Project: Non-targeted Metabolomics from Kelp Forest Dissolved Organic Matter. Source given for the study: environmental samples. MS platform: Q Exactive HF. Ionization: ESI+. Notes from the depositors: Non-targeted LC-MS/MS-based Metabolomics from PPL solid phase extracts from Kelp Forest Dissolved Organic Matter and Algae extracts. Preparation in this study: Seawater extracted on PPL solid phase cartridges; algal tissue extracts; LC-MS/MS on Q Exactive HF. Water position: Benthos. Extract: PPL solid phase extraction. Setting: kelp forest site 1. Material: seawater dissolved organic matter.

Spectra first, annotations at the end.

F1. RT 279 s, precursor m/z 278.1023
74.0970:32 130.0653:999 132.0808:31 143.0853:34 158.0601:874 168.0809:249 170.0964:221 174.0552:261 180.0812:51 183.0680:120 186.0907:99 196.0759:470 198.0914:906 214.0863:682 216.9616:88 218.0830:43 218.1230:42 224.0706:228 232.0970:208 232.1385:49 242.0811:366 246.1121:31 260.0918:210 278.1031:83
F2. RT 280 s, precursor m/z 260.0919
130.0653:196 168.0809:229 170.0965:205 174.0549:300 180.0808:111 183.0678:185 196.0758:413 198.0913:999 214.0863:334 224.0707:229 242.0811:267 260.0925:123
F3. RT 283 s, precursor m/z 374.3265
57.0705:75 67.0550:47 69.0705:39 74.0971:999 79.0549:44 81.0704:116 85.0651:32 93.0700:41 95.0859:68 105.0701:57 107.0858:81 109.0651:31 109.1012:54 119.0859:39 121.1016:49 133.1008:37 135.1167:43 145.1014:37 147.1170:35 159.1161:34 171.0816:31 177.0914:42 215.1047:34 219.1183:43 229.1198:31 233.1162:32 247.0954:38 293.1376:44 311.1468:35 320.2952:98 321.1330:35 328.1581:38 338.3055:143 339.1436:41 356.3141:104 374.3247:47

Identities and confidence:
F1 (278.1023): C14H16NO5+; most likely C14H15NO5 as [M+H]+. No structure assigned.
F2 (260.0919): Composition C14H14NO4+; not identified further. Possibly an in-source product of F1.
F3 (374.3265): Peaks explained: 338.3055 C21H40NO2+, 81.0704 C6H9+, 74.0971 C4H12N+. Composition C21H44NO4+; not identified further.
